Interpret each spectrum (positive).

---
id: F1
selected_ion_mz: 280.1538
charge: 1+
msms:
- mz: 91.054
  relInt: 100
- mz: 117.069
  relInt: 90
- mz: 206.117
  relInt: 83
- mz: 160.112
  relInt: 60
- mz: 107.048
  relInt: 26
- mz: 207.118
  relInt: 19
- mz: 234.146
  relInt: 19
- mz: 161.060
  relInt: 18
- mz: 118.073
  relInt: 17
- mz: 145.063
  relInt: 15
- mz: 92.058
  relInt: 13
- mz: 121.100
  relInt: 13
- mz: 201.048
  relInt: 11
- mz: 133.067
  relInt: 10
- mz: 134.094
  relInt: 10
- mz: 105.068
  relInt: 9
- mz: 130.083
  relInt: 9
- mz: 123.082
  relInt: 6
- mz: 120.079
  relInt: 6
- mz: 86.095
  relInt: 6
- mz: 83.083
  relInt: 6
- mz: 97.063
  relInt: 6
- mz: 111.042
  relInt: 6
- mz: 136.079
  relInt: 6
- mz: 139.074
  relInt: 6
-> Composition C15H22NO4+; not identified further. (p = 1.00). Retention 242 s.
Peak assignments: 86.095 C5H12N+; 91.054 C7H7+; 105.068 C8H9+; 107.048 C7H7O+; 117.069 C9H9+; 120.079 C8H10N+; 121.100 C9H13+; 139.074 C8H11O2+; 145.063 C10H9O+; 160.112 C11H14N+; 206.117 C12H16NO2+ (loss of C3H6O2); 234.146 C14H20NO2+ (loss of CH2O2)

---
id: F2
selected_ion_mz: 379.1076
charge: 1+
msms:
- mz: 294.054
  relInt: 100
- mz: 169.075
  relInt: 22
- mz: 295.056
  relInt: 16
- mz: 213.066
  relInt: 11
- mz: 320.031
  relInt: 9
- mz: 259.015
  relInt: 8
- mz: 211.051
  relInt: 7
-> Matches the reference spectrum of Torasemidecarboxylic acid. Formula C16H18N4O5S, ion [M+H]+, structure CC(C)NC(=O)NS(=O)(=O)c1cnccc1Nc1cccc(C(=O)O)c1. Retention 217 s.
Peak assignments: 211.051 C9H11N2O2S+; 259.015 C12H7N2O3S+; 320.031 C13H10N3O5S+ from *C(=O)NS(=O)(=O)c1cnccc1Nc1cccc(C(=O)O)c1

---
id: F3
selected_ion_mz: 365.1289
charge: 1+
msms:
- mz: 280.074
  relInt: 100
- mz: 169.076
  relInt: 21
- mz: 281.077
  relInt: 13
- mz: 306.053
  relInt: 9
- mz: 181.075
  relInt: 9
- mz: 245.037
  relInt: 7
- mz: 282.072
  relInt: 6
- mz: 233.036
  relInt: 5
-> Hydroxytorasemide, C16H20N4O4S, [M+H]+, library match (level 2). SMILES CC(C)NC(=O)NS(=O)(=O)c1cnccc1Nc1cccc(CO)c1 Regioisomers cannot be ruled out by MS2. Retention 210 s.
Peak assignments: 169.076 C11H9N2+; 233.036 C11H9N2O2S+; 245.037 C12H9N2O2S+; 306.053 C13H12N3O4S+ from *C(=O)NS(=O)(=O)c1cnccc1Nc1cccc(CO)c1

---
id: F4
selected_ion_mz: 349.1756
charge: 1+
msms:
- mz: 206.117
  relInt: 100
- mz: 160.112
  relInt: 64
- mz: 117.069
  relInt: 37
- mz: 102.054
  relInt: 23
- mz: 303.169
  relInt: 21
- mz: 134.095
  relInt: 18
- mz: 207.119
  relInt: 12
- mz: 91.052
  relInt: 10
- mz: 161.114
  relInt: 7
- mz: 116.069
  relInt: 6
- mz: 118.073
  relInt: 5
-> Neutral formula C18H24N2O5 ([M+H]+); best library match Enalaprilat, SMILES CC(NC(CCc1ccccc1)C(=O)O)C(=O)N1CCCC1C(=O)O. The spectrum does not separate it from CC(NC(CCc1ccccc1)C(=O)O)C(=O)C1CCCN1C(=O)O. Retention 201 s.
Peak assignments: 102.054 C4H8NO2+; 116.069 C5H10NO2+; 117.069 C9H9+; 134.095 C9H12N+; 160.112 C11H14N+; 206.117 C12H16NO2+; 303.169 C17H23N2O3+ (loss of CH2O2)

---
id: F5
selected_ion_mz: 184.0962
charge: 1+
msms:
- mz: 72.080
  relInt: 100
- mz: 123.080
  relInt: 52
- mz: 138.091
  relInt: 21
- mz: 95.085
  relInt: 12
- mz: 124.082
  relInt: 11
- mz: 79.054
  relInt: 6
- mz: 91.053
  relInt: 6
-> C9H14NO3+; most likely C9H13NO3 as [M+H]+. No structure assigned. (p = 0.94). Retention 250 s.
Peak assignments: 72.080 C4H10N+; 79.054 C6H7+; 91.053 C7H7+ (loss of C2H7NO3); 95.085 C7H11+ (loss of C2H3NO3); 138.091 C8H12NO+ (loss of CH2O2)

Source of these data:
Source given for the study: Homo sapiens
MS platform: maXis
Study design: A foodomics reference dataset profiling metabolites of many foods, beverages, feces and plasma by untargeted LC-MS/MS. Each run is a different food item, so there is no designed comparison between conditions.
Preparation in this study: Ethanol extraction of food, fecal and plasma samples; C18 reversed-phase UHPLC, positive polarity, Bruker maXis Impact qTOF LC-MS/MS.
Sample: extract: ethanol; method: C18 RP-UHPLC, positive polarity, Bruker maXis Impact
Data set: CIAO C18-LC-MS/MS Positive Polarity
MassIVE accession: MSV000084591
